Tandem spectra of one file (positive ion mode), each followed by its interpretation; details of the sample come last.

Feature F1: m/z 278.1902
91.054 35 <C7H7+ (C13H17N lost)>;
92.055 11;
103.053 9 <C8H7+ (C12H17N lost)>;
105.068 48;
115.054 22 <C9H7+ (C11H17N lost)>;
117.069 79 <C9H9+ (C11H15N lost)>;
129.070 14 <C10H9+ (C10H15N lost)>;
134.940 12;
149.022 14;
153.067 17;
155.086 46 <C12H11+ (C8H13N lost)>;
178.078 49;
179.086 54 <C14H11+ (C6H13N lost)>;
180.094 14;
190.080 16;
191.086 100 <C15H11+ (C5H13N lost)>;
192.091 33;
193.102 19 <C15H13+ (C5H11N lost)>;
194.108 11;
198.928 17;
201.045 12;
203.084 49;
204.093 42;
205.100 32 <C16H13+ (C4H11N lost)>;
213.920 13;
216.089 14;
216.940 23;
217.100 20;
218.109 75;
219.115 17;
232.929 12;
233.133 76 <C18H17+ (C2H7N lost)>;
234.137 18;
234.952 58;
236.954 11;
278.186 30
Annotation: Ion formula C20H24N+; adduct and structure open. Class: Dibenzocycloheptenes. Estimated probability 1.00. tR 53 s.

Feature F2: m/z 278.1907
91.054 28 <C7H7+ (C13H17N lost)>;
103.054 18 <C8H7+ (C12H17N lost)>;
105.069 57 <C8H9+ (C12H15N lost)>;
115.052 11;
117.069 62 <C9H9+ (C11H15N lost)>;
118.073 15;
129.069 19 <C10H9+ (C10H15N lost)>;
134.943 12;
141.068 10;
149.025 28;
155.085 43 <C12H11+ (C8H13N lost)>;
156.088 11;
165.073 11;
178.079 24;
179.086 20 <C14H11+ (C6H13N lost)>;
180.094 12;
191.086 100 <C15H11+ (C5H13N lost)>;
192.091 26;
193.100 18 <C15H13+ (C5H11N lost)>;
194.106 12;
198.927 13;
203.084 50;
203.936 17;
204.092 44;
205.101 37 <C16H13+ (C4H11N lost)>;
206.105 13;
216.940 15;
217.101 15;
218.109 56;
219.115 11;
233.134 64 <C18H17+ (C2H7N lost)>;
234.135 13;
234.951 23;
235.953 13;
236.947 13;
278.189 41 <C20H24N+ (precursor)>
Annotation: Ion formula C20H24N+; adduct and structure open. Class: Dibenzocycloheptenes. Estimated probability 1.00. tR 93 s.

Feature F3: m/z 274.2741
88.077 7 <C4H10NO+ (C12H26O lost)>;
99.003 3;
102.092 12 <C5H12NO+ (C11H24O lost)>;
105.072 3;
106.085 10 <C4H12NO2+ (C12H24 lost)>;
106.127 3;
117.999 3;
135.120 3;
152.954 3;
167.908 3;
170.962 3;
172.193 3;
176.943 3;
185.102 3;
191.086 3;
192.943 4;
193.941 3;
193.985 3;
194.908 5;
199.149 3;
210.916 3;
212.239 4 <C14H30N+ (C2H6O2 lost)>;
212.917 3;
213.240 3;
220.047 3;
230.248 4 <C14H32NO+ (C2H4O lost)>;
231.260 5;
240.929 3;
243.932 3;
256.263 33 <C16H34NO+ (H2O lost)>;
257.266 6;
263.913 4;
269.915 3;
270.916 5;
271.918 3;
274.275 100 <C16H36NO2+ (precursor)>
Annotation: Ion formula C16H36NO2+; adduct and structure open. Estimated probability 0.97. tR 315 s.
Structure candidates, most likely first: Palmitic acid, CCCCCCCCCCCCCCCC(=O)O as [M+NH4]+: 28% | Lauryldiethanolamine, CCCCCCCCCCCCN(CCO)CCO as [M+H]+: 12% | not listed: 60%

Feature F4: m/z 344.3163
50.005 8;
88.075 41 <C4H10NO+>;
95.085 8 <C7H11+>;
104.949 8;
106.085 17 <C4H12NO2+>;
127.048 8;
132.961 8;
153.022 9;
158.933 8;
165.056 8;
172.854 8;
181.040 9;
192.910 9;
194.914 8;
201.059 11;
212.913 9;
223.957 9;
226.914 8;
244.923 8;
250.924 10;
253.149 9;
274.936 8;
277.082 8;
282.289 9;
282.924 8;
283.263 100 <C18H35O2+ (C2H7NO lost)>;
284.267 14;
297.303 9;
298.305 8;
299.907 18;
299.963 8;
312.896 11;
317.141 8;
329.891 9;
330.892 8;
342.226 10
Annotation: Ion formula C20H42NO3+; adduct and structure open. Estimated probability 0.93. tR 400 s.
Structure candidates, most likely first: N,N-bis(2-hydroxyethyl)hexadecanamide, CCCCCCCCCCCCCCCC(=O)N(CCO)CCO as [M+H]+: 15% | methyl 18-oxononadecanoate, COC(=O)CCCCCCCCCCCCCCCCC(C)=O as [M+NH4]+: 10% | 2-(2-aminoethoxy)ethyl hexadecanoate, CCCCCCCCCCCCCCCC(=O)OCCOCCN as [M+H]+: 3% | not listed: 72%

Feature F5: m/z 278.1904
91.054 36 <C7H7+ (C13H17N lost)>;
103.055 12 <C8H7+ (C12H17N lost)>;
105.069 38 <C8H9+ (C12H15N lost)>;
106.069 12;
115.055 30 <C9H7+ (C11H17N lost)>;
115.090 7;
117.069 41 <C9H9+ (C11H15N lost)>;
118.073 12;
124.081 9;
129.070 20 <C10H9+ (C10H15N lost)>;
141.071 14;
149.023 15;
153.069 10 <C12H9+ (C8H15N lost)>;
155.086 51 <C12H11+ (C8H13N lost)>;
156.087 7;
178.079 35;
179.086 50 <C14H11+ (C6H13N lost)>;
190.085 8;
190.982 7;
191.085 100 <C15H11+ (C5H13N lost)>;
192.091 39;
193.100 16 <C15H13+ (C5H11N lost)>;
194.103 8;
202.078 7;
203.083 30;
204.094 29;
205.103 53 <C16H13+ (C4H11N lost)>;
206.107 10;
216.094 9;
217.102 10;
218.109 76;
219.112 8;
231.119 8;
233.132 41 <C18H17+ (C2H7N lost)>;
234.139 8;
278.190 24 <C20H24N+ (precursor)>
Annotation: [M+H]+ of C20H23N. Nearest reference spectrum Amitriptyline, CN(C)CCC=C1c2ccccc2CCc2ccccc21; the fit is partial, so an isomer is as likely. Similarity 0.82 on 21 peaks. tR 609 s.

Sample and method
Mass spectrometer: maXis
Run type: blank
Method: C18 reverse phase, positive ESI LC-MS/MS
